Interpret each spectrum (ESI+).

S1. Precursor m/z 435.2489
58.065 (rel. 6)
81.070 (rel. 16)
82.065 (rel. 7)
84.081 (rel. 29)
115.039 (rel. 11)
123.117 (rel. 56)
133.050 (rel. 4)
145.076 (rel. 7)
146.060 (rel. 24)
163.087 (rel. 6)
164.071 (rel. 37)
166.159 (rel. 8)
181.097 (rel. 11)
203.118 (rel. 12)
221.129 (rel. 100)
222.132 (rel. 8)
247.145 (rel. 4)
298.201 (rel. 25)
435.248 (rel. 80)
C23H35N2O6+; most likely C23H34N2O6 as [M+H]+. No structure assigned. Eluted at 238 s.
Fragment ions: m/z 58.065 C3H8N+; m/z 81.070 C6H9+; m/z 82.065 C5H8N+; m/z 84.081 C5H10N+; m/z 115.039 C5H7O3+; m/z 133.050 C5H9O4+; m/z 145.076 C9H9N2+; m/z 146.060 C9H8NO+; m/z 163.087 C9H11N2O+; m/z 164.071 C9H10NO2+; m/z 166.159 C11H20N+; m/z 181.097 C9H13N2O2+; m/z 203.118 C12H15N2O+; m/z 221.129 C12H17N2O2+; m/z 247.145 C14H19N2O2+ loss of C9H16O4; m/z 298.201 C16H28NO4+ loss of C7H7NO2; m/z 435.248 C23H35N2O6+ precursor

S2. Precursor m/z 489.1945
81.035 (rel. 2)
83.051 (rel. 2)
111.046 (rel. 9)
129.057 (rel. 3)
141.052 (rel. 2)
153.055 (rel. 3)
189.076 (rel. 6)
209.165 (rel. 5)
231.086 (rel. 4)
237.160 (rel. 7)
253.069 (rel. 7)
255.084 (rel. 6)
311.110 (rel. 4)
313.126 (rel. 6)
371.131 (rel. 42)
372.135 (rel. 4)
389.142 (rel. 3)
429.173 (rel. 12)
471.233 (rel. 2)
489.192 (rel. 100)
C20H34NaO12+; most likely C20H34O12 as [M+Na]+. No structure assigned. Eluted at 234 s.
Fragment ions: m/z 141.052 C5H10NaO3+; m/z 153.055 C8H9O3+; m/z 189.076 C8H13O5+; m/z 231.086 C10H15O6+; m/z 253.069 C10H14NaO6+; m/z 255.084 C10H16NaO6+; m/z 311.110 C13H20NaO7+ loss of C7H14O5; m/z 313.126 C13H22NaO7+ loss of C7H12O5; m/z 371.131 C15H24NaO9+ loss of C5H10O3; m/z 389.142 C15H26NaO10+ loss of C5H8O2; m/z 429.173 C18H30NaO10+ loss of C2H4O2; m/z 489.192 C20H34NaO12+ precursor

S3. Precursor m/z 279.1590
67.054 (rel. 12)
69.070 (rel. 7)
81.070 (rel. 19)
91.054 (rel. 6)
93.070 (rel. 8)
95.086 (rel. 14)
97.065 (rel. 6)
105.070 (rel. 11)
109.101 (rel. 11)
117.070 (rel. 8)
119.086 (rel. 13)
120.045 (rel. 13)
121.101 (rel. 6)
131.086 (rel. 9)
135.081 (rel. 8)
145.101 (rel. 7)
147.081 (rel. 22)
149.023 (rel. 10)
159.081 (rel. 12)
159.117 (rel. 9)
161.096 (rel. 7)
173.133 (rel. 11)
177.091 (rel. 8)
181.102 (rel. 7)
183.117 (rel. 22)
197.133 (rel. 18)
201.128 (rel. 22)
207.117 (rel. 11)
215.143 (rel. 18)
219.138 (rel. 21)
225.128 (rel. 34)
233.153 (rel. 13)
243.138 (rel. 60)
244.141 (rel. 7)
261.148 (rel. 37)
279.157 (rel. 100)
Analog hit: Verrucarol | CC1=CC2OC3CC(O)C(C)(C2(CO)CC1)C31CO1 | [M+H]+ | delta +12.0000 | +C. Ion C16H23O4+, neutral C16H22O4. Treat the relationship as a lead only. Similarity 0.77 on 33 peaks. Eluted at 243 s.
Fragment ions: m/z 67.054 C5H7+; m/z 81.070 C6H9+ loss of C10H14O4; m/z 91.054 C7H7+ loss of C9H16O4; m/z 93.070 C7H9+ loss of C9H14O4; m/z 95.086 C7H11+ loss of C9H12O4; m/z 97.065 C6H9O+ loss of C10H14O3; m/z 105.070 C8H9+ loss of C8H14O4; m/z 109.101 C8H13+ loss of C8H10O4; m/z 117.070 C9H9+ loss of C7H14O4; m/z 119.086 C9H11+ loss of C7H12O4; m/z 131.086 C10H11+ loss of C6H12O4; m/z 135.081 C9H11O+ loss of C7H12O3; m/z 145.101 C11H13+ loss of C5H10O4; m/z 147.081 C10H11O+ loss of C6H12O3; m/z 159.081 C11H11O+ loss of C5H12O3; m/z 159.117 C12H15+ loss of C4H8O4; m/z 161.096 C11H13O+ loss of C5H10O3; m/z 173.133 C13H17+ loss of C3H6O4; m/z 181.102 C14H13+ loss of C2H10O4; m/z 183.117 C14H15+ loss of C2H8O4; m/z 197.133 C15H17+ loss of CH6O4; m/z 201.128 C14H17O+ loss of C2H6O3; m/z 207.117 C16H15+ loss of H8O4; m/z 215.143 C15H19O+ loss of CH2O2 + H2O; m/z 219.138 C14H19O2+ loss of C2H4O2; m/z 225.128 C16H17O+ loss of 3 H2O; m/z 243.138 C16H19O2+ loss of 2 H2O; m/z 261.148 C16H21O3+ loss of H2O; m/z 279.157 C16H23O4+ precursor

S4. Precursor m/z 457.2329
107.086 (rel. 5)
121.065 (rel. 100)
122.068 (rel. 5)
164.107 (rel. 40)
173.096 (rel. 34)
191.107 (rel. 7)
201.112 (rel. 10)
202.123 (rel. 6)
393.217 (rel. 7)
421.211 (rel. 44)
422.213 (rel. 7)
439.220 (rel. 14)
Ion formula probably C25H33N2O6+. Eluted at 232 s.
Fragment ions: m/z 107.086 C8H11+; m/z 121.065 C8H9O+; m/z 164.107 C10H14NO+; m/z 173.096 C12H13O+; m/z 191.107 C12H15O2+; m/z 201.112 C10H17O4+; m/z 202.123 C13H16NO+; m/z 393.217 C24H29N2O3+ loss of CH2O2 + H2O; m/z 421.211 C25H29N2O4+ loss of 2 H2O

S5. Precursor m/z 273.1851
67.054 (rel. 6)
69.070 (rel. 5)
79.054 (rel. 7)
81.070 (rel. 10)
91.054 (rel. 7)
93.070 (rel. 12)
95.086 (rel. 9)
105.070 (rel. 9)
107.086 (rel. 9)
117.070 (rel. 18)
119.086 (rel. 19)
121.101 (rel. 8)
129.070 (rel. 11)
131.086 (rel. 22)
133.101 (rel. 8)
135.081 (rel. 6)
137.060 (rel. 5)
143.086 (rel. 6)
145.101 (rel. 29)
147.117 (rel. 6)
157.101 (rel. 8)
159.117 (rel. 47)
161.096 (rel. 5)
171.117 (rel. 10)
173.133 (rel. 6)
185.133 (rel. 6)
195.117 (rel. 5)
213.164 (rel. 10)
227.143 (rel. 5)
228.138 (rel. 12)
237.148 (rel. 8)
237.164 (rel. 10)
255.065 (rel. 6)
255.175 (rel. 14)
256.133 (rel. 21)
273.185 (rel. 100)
Composition C18H25O2+; not identified further. Eluted at 255 s.
Fragment ions: m/z 67.054 C5H7+; m/z 69.070 C5H9+; m/z 79.054 C6H7+ loss of C12H18O2; m/z 81.070 C6H9+ loss of C12H16O2; m/z 91.054 C7H7+ loss of C11H18O2; m/z 93.070 C7H9+ loss of C11H16O2; m/z 95.086 C7H11+ loss of C11H14O2; m/z 105.070 C8H9+ loss of C10H16O2; m/z 107.086 C8H11+ loss of C10H14O2; m/z 117.070 C9H9+ loss of C9H16O2; m/z 119.086 C9H11+ loss of C9H14O2; m/z 129.070 C10H9+ loss of C8H16O2; m/z 131.086 C10H11+ loss of C8H14O2; m/z 135.081 C9H11O+ loss of C9H14O; m/z 137.060 C8H9O2+ loss of C10H16; m/z 143.086 C11H11+ loss of C7H14O2; m/z 145.101 C11H13+ loss of C7H12O2; m/z 147.117 C11H15+ loss of C7H10O2; m/z 157.101 C12H13+ loss of C6H12O2; m/z 159.117 C12H15+ loss of C6H10O2; m/z 161.096 C11H13O+ loss of C7H12O; m/z 171.117 C13H15+ loss of C5H10O2; m/z 173.133 C13H17+ loss of C5H8O2; m/z 185.133 C14H17+ loss of C4H8O2; m/z 195.117 C15H15+ loss of C3H10O2; m/z 213.164 C16H21+ loss of C2H4O2; m/z 227.143 C16H19O+ loss of C2H6O; m/z 237.164 C18H21+ loss of 2 H2O; m/z 255.175 C18H23O+ loss of H2O; m/z 273.185 C18H25O2+ precursor

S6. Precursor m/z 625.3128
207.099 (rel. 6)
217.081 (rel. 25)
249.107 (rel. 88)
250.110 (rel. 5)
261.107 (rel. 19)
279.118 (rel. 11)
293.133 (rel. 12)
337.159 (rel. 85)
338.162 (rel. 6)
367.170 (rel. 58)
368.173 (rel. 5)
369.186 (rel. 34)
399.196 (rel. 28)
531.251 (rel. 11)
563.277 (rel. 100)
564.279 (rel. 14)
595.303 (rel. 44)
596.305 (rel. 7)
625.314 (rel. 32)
No confident match or formula. Eluted at 259 s.

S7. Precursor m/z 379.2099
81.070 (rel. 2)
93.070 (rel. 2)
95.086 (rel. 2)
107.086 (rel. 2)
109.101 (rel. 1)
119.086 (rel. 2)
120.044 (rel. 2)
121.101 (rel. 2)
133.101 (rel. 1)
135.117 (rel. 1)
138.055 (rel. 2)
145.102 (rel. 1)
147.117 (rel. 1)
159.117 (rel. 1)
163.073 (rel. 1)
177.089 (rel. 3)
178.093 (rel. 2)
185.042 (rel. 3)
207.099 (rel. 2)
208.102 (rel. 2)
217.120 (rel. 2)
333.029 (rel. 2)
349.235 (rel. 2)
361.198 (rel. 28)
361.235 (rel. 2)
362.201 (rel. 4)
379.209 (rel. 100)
C19H32NaO6+; most likely C19H32O6 as [M+Na]+. No structure assigned. Eluted at 268 s.
Fragment ions: m/z 81.070 C6H9+; m/z 93.070 C7H9+; m/z 95.086 C7H11+; m/z 107.086 C8H11+; m/z 109.101 C8H13+; m/z 119.086 C9H11+; m/z 135.117 C10H15+; m/z 145.102 C11H13+; m/z 147.117 C11H15+; m/z 159.117 C12H15+; m/z 163.073 C8H12NaO2+; m/z 177.089 C9H14NaO2+; m/z 185.042 C6H10NaO5+ loss of C13H22O; m/z 207.099 C10H16NaO3+ loss of C9H16O3; m/z 217.120 C12H18NaO2+ loss of C7H14O4; m/z 361.198 C19H30NaO5+ loss of H2O; m/z 379.209 C19H32NaO6+ precursor

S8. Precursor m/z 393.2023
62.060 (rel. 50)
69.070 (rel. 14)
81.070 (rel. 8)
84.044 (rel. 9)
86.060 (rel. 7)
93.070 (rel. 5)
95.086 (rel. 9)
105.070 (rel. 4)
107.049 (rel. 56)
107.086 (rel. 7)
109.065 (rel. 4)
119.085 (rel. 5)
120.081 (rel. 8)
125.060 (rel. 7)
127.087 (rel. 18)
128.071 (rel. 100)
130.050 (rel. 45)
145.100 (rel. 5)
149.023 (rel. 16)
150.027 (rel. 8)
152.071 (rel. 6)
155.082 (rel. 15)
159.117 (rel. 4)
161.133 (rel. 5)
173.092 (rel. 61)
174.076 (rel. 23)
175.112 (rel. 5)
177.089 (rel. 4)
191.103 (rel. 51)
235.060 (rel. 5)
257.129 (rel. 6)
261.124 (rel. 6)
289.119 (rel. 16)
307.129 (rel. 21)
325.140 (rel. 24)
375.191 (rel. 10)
C20H29N2O6+; most likely C20H28N2O6 as [M+H]+. No structure assigned. Likely class: Carboxylic acids and derivatives. Eluted at 249 s.
Structure candidates for C20H28N2O6 [M+H]+, most likely first: CC(C)=CCOc1ccc(CC(=O)NC(CCC(=O)NCCO)C(=O)O)cc1 (in silico), p=0.12; not listed, p=0.88
Fragment ions: m/z 62.060 C2H8NO+; m/z 69.070 C5H9+; m/z 81.070 C6H9+; m/z 84.044 C4H6NO+; m/z 86.060 C4H8NO+; m/z 93.070 C7H9+; m/z 95.086 C7H11+; m/z 105.070 C8H9+; m/z 107.049 C7H7O+; m/z 107.086 C8H11+; m/z 109.065 C7H9O+; m/z 119.085 C9H11+; m/z 120.081 C8H10N+; m/z 125.060 C7H9O2+; m/z 127.087 C6H11N2O+; m/z 128.071 C6H10NO2+; m/z 130.050 C5H8NO3+; m/z 149.023 C8H5O3+; m/z 152.071 C8H10NO2+; m/z 155.082 C7H11N2O2+; m/z 159.117 C12H15+; m/z 161.133 C12H17+; m/z 173.092 C7H13N2O3+; m/z 174.076 C7H12NO4+; m/z 175.112 C12H15O+; m/z 191.103 C7H15N2O4+; m/z 235.060 C12H11O5+ loss of C8H18N2O; m/z 257.129 C15H17N2O2+ loss of C5H12O4; m/z 261.124 C14H17N2O3+ loss of C6H12O3; m/z 289.119 C15H17N2O4+ loss of C5H12O2; m/z 307.129 C15H19N2O5+ loss of C5H10O; m/z 325.140 C15H21N2O6+ loss of C5H8; m/z 375.191 C20H27N2O5+ loss of H2O

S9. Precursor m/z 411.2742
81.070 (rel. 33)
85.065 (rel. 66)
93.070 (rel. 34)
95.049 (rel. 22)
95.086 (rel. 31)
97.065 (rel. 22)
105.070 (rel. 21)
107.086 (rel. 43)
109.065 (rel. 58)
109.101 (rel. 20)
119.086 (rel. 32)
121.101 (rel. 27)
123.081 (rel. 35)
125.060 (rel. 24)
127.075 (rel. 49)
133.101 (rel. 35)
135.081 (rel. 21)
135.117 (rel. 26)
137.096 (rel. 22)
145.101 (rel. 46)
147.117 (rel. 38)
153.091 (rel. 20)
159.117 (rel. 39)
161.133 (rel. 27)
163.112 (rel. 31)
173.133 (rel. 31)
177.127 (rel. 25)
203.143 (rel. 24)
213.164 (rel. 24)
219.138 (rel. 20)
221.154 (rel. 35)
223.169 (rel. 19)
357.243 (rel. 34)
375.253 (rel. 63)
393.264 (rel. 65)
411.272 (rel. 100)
Composition C23H39O6+; not identified further. Eluted at 236 s.
Fragment ions: m/z 81.070 C6H9+; m/z 85.065 C5H9O+; m/z 93.070 C7H9+; m/z 95.049 C6H7O+; m/z 95.086 C7H11+; m/z 97.065 C6H9O+; m/z 105.070 C8H9+; m/z 107.086 C8H11+; m/z 109.065 C7H9O+; m/z 109.101 C8H13+; m/z 119.086 C9H11+; m/z 123.081 C8H11O+; m/z 125.060 C7H9O2+; m/z 127.075 C7H11O2+; m/z 135.081 C9H11O+; m/z 135.117 C10H15+; m/z 137.096 C9H13O+; m/z 145.101 C11H13+; m/z 147.117 C11H15+; m/z 153.091 C9H13O2+; m/z 159.117 C12H15+; m/z 161.133 C12H17+; m/z 163.112 C11H15O+; m/z 173.133 C13H17+; m/z 177.127 C12H17O+; m/z 203.143 C14H19O+; m/z 213.164 C16H21+ loss of C7H18O6; m/z 219.138 C14H19O2+ loss of C9H20O4; m/z 221.154 C14H21O2+ loss of C9H18O4; m/z 223.169 C14H23O2+ loss of C9H16O4; m/z 357.243 C23H33O3+ loss of 3 H2O; m/z 375.253 C23H35O4+ loss of 2 H2O; m/z 393.264 C23H37O5+ loss of H2O; m/z 411.272 C23H39O6+ precursor

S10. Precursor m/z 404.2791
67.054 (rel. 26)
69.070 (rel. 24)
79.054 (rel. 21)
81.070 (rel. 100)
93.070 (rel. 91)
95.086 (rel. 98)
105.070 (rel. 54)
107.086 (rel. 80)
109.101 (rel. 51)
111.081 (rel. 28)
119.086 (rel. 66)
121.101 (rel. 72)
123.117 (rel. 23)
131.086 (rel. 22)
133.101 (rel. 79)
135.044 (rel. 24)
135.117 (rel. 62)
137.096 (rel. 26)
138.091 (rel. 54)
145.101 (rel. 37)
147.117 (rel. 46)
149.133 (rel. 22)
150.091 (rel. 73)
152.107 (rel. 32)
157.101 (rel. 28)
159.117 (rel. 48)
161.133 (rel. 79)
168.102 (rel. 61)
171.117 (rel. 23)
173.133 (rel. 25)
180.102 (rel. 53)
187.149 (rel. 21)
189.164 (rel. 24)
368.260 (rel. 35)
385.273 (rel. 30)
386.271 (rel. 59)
Level 3: related to the [M+H]+ ion of Bufalin, CC12CCC(O)CC1CCC1C2CCC2(C)C(c3ccc(=O)oc3)CCC12O, with +H3N (+17.0265 Da). Ion formula C24H38NO4+. The link is tentative. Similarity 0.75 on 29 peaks. Eluted at 265 s.
Fragment ions: m/z 67.054 C5H7+; m/z 79.054 C6H7+; m/z 81.070 C6H9+; m/z 93.070 C7H9+; m/z 95.086 C7H11+; m/z 105.070 C8H9+; m/z 107.086 C8H11+; m/z 109.101 C8H13+; m/z 119.086 C9H11+; m/z 131.086 C10H11+; m/z 135.044 C8H7O2+; m/z 135.117 C10H15+; m/z 138.091 C8H12NO+; m/z 145.101 C11H13+; m/z 147.117 C11H15+; m/z 149.133 C11H17+; m/z 150.091 C9H12NO+; m/z 157.101 C12H13+; m/z 159.117 C12H15+; m/z 161.133 C12H17+; m/z 171.117 C13H15+; m/z 173.133 C13H17+; m/z 187.149 C14H19+; m/z 368.260 C24H34NO2+ loss of 2 H2O

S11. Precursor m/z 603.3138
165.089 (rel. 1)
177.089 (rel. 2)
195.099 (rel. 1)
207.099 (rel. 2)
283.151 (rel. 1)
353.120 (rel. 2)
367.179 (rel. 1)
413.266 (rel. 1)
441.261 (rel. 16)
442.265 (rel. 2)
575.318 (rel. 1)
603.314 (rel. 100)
C31H48NaO10+; most likely C31H48O10 as [M+Na]+. No structure assigned. Eluted at 264 s.
Fragment ions: m/z 165.089 C8H14NaO2+; m/z 177.089 C9H14NaO2+; m/z 195.099 C9H16NaO3+; m/z 207.099 C10H16NaO3+; m/z 283.151 C13H24NaO5+; m/z 353.120 C15H22NaO8+; m/z 413.266 C24H38NaO4+ loss of C7H10O6; m/z 441.261 C25H38NaO5+ loss of C6H10O5; m/z 575.318 C30H48NaO9+ loss of CO; m/z 603.314 C31H48NaO10+ precursor

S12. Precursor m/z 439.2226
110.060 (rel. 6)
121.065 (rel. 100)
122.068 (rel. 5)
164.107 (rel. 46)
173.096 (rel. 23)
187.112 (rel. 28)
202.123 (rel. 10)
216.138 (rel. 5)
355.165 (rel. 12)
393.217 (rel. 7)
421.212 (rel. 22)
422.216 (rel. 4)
C25H31N2O5+; most likely C25H30N2O5 as [M+H]+. No structure assigned. Likely class: Carboxylic acids and derivatives. Eluted at 255 s.
Fragment ions: m/z 110.060 C6H8NO+; m/z 121.065 C8H9O+; m/z 164.107 C10H14NO+; m/z 173.096 C12H13O+; m/z 187.112 C13H15O+; m/z 202.123 C13H16NO+; m/z 216.138 C14H18NO+; m/z 355.165 C20H23N2O4+ loss of C5H8O; m/z 393.217 C24H29N2O3+ loss of CH2O2; m/z 421.212 C25H29N2O4+ loss of H2O

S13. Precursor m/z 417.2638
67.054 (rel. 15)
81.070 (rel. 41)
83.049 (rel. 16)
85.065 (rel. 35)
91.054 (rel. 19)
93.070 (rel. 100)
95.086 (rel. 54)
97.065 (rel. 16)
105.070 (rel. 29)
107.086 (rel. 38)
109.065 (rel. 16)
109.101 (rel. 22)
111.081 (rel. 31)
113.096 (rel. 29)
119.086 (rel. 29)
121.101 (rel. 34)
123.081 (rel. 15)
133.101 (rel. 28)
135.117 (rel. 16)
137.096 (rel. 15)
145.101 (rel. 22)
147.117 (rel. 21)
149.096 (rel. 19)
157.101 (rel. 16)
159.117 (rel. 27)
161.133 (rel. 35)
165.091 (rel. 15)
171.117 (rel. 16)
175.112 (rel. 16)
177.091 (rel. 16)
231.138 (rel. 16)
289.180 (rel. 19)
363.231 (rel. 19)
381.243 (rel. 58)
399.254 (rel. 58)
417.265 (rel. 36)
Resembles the [M+H-H2O]+ spectrum of Gitoxigenin (CC12CCC(O)CC1CCC1C2CCC2(C)C(C3=CC(=O)OC3)C(O)CC12O, m/z 373.2373); the precursor differs by +C2H4O. That gives C25H37O5+. The scaffold is a hypothesis. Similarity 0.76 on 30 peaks. Eluted at 257 s.
Fragment ions: m/z 67.054 C5H7+; m/z 81.070 C6H9+; m/z 91.054 C7H7+; m/z 93.070 C7H9+; m/z 95.086 C7H11+; m/z 105.070 C8H9+; m/z 107.086 C8H11+; m/z 109.101 C8H13+; m/z 111.081 C7H11O+; m/z 119.086 C9H11+; m/z 123.081 C8H11O+; m/z 135.117 C10H15+; m/z 137.096 C9H13O+; m/z 145.101 C11H13+; m/z 147.117 C11H15+; m/z 149.096 C10H13O+; m/z 157.101 C12H13+; m/z 159.117 C12H15+; m/z 161.133 C12H17+; m/z 165.091 C10H13O2+; m/z 171.117 C13H15+; m/z 175.112 C12H15O+; m/z 177.091 C11H13O2+; m/z 363.231 C25H31O2+ loss of 3 H2O; m/z 381.243 C25H33O3+ loss of 2 H2O; m/z 399.254 C25H35O4+ loss of H2O; m/z 417.265 C25H37O5+ precursor

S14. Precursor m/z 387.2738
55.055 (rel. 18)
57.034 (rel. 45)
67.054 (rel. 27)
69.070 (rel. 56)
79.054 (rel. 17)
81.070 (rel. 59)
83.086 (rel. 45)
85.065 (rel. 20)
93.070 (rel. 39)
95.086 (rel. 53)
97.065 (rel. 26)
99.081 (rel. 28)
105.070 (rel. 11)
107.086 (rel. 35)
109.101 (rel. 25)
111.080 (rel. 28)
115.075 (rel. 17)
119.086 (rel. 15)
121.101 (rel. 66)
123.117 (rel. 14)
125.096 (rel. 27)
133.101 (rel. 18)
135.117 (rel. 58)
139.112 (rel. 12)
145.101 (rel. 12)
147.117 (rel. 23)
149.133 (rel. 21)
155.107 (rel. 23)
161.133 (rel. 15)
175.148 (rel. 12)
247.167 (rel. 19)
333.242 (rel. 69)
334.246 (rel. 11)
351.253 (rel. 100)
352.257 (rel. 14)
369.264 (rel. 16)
C21H39O6+; most likely C21H38O6 as [M+H]+. No structure assigned. Eluted at 236 s.
Fragment ions: m/z 55.055 C4H7+; m/z 57.034 C3H5O+; m/z 67.054 C5H7+; m/z 69.070 C5H9+; m/z 79.054 C6H7+; m/z 81.070 C6H9+; m/z 83.086 C6H11+; m/z 85.065 C5H9O+; m/z 93.070 C7H9+; m/z 95.086 C7H11+; m/z 97.065 C6H9O+; m/z 99.081 C6H11O+; m/z 105.070 C8H9+; m/z 107.086 C8H11+; m/z 109.101 C8H13+; m/z 111.080 C7H11O+; m/z 115.075 C6H11O2+; m/z 119.086 C9H11+; m/z 125.096 C8H13O+; m/z 135.117 C10H15+; m/z 139.112 C9H15O+; m/z 145.101 C11H13+; m/z 147.117 C11H15+; m/z 149.133 C11H17+; m/z 155.107 C9H15O2+; m/z 161.133 C12H17+; m/z 175.148 C13H19+; m/z 333.242 C21H33O3+ loss of 3 H2O; m/z 351.253 C21H35O4+ loss of 2 H2O; m/z 369.264 C21H37O5+ loss of H2O

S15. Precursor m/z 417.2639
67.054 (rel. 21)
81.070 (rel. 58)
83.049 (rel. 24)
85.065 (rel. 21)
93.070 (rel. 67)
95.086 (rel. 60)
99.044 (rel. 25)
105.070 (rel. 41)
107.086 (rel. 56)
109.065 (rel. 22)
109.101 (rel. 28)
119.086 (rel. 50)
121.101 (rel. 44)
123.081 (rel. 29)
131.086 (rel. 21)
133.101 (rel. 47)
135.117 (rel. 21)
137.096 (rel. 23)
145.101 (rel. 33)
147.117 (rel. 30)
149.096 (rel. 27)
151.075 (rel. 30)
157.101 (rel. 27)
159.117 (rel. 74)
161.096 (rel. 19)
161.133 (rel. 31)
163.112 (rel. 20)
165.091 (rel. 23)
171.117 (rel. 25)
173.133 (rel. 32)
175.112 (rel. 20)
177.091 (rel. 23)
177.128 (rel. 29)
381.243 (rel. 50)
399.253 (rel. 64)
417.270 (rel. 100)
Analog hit: terpestacin | CC1=CCC2(C)C(=O)C(=O)C(=C(C)CO)C2CCC(C)C(O)CCC(C)=CCC1 | [M+H]+ | delta +13.9793 | +O -H2. So [M+H]+ of C25H36O5. The link is tentative. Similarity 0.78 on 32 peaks. Eluted at 232 s.
Fragment ions: m/z 81.070 C6H9+; m/z 93.070 C7H9+; m/z 95.086 C7H11+; m/z 105.070 C8H9+; m/z 107.086 C8H11+; m/z 109.065 C7H9O+; m/z 109.101 C8H13+; m/z 119.086 C9H11+; m/z 123.081 C8H11O+; m/z 131.086 C10H11+; m/z 135.117 C10H15+; m/z 137.096 C9H13O+; m/z 145.101 C11H13+; m/z 147.117 C11H15+; m/z 149.096 C10H13O+; m/z 151.075 C9H11O2+; m/z 157.101 C12H13+; m/z 159.117 C12H15+; m/z 161.096 C11H13O+; m/z 161.133 C12H17+; m/z 163.112 C11H15O+; m/z 171.117 C13H15+; m/z 173.133 C13H17+; m/z 175.112 C12H15O+; m/z 177.091 C11H13O2+; m/z 381.243 C25H33O3+ loss of 2 H2O; m/z 399.253 C25H35O4+ loss of H2O

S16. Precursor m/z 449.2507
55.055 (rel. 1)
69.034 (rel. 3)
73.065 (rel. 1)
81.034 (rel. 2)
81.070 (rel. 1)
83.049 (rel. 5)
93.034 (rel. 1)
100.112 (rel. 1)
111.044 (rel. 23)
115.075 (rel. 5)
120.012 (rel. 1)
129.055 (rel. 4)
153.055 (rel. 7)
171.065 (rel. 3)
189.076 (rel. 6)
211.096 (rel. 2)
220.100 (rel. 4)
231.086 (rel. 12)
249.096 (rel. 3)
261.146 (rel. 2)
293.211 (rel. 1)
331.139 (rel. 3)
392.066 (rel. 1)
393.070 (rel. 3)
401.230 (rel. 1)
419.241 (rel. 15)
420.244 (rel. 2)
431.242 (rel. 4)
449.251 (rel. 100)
C23H38NaO7+; most likely C23H38O7 as [M+Na]+. No structure assigned. Eluted at 238 s.
Fragment ions: m/z 55.055 C4H7+; m/z 69.034 C4H5O+; m/z 73.065 C4H9O+; m/z 81.034 C5H5O+; m/z 81.070 C6H9+; m/z 83.049 C5H7O+; m/z 93.034 C6H5O+; m/z 111.044 C6H7O2+; m/z 115.075 C6H11O2+; m/z 129.055 C6H9O3+; m/z 153.055 C8H9O3+; m/z 171.065 C8H11O4+; m/z 189.076 C8H13O5+; m/z 211.096 C11H15O4+; m/z 231.086 C10H15O6+; m/z 249.096 C10H17O7+; m/z 261.146 C14H22NaO3+ loss of C9H16O4; m/z 293.211 C18H29O3+ loss of C5H9NaO4; m/z 401.230 C22H34NaO5+ loss of CH4O2; m/z 419.241 C22H36NaO6+ loss of CH2O; m/z 431.242 C23H36NaO6+ loss of H2O; m/z 449.251 C23H38NaO7+ precursor

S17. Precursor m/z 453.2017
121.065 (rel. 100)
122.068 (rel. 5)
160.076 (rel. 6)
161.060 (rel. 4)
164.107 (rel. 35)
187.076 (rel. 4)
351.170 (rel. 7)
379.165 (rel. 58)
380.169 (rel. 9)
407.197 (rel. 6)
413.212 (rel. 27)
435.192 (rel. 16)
C25H29N2O6+; most likely C25H28N2O6 as [M+H]+. No structure assigned. Eluted at 263 s.
Fragment ions: m/z 121.065 C8H9O+; m/z 160.076 C10H10NO+; m/z 161.060 C10H9O2+; m/z 164.107 C10H14NO+; m/z 187.076 C12H11O2+; m/z 351.170 C21H23N2O3+ loss of C4H6O3; m/z 379.165 C22H23N2O4+ loss of C3H6O2; m/z 407.197 C24H27N2O4+ loss of CH2O2; m/z 435.192 C25H27N2O5+ loss of H2O

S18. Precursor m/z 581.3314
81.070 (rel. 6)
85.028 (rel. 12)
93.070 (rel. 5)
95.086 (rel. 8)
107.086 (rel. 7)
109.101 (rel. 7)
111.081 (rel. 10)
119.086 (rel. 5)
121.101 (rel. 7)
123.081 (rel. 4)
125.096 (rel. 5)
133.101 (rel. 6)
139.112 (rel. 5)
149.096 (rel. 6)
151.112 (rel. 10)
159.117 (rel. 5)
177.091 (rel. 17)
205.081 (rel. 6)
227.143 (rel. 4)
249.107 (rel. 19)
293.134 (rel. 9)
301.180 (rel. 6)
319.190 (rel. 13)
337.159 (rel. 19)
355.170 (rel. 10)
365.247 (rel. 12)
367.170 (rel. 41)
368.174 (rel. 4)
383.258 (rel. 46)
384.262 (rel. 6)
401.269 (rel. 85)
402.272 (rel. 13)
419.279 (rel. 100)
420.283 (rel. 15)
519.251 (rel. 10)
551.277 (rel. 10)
Composition C31H49O10+; not identified further. Eluted at 236 s.
Fragment ions: m/z 81.070 C6H9+; m/z 85.028 C4H5O2+; m/z 93.070 C7H9+; m/z 95.086 C7H11+; m/z 107.086 C8H11+; m/z 109.101 C8H13+; m/z 111.081 C7H11O+; m/z 119.086 C9H11+; m/z 123.081 C8H11O+; m/z 125.096 C8H13O+; m/z 139.112 C9H15O+; m/z 149.096 C10H13O+; m/z 151.112 C10H15O+; m/z 159.117 C12H15+; m/z 177.091 C11H13O2+; m/z 227.143 C16H19O+; m/z 293.134 C23H17+; m/z 301.180 C19H25O3+; m/z 319.190 C19H27O4+; m/z 383.258 C25H35O3+ loss of C6H14O7; m/z 401.269 C25H37O4+ loss of C6H12O6; m/z 419.279 C25H39O5+ loss of C6H10O5

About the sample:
Sample origin: Alternaria
Acquired on: Q Exactive
Preparation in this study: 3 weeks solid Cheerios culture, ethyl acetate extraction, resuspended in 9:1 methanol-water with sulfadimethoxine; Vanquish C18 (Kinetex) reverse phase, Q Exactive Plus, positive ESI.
Time: 3 weeks
Extract: ethyl acetate
Method: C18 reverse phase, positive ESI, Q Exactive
Material: fungal culture extract
Dataset: Chemical and Genetic Fungal Diversity
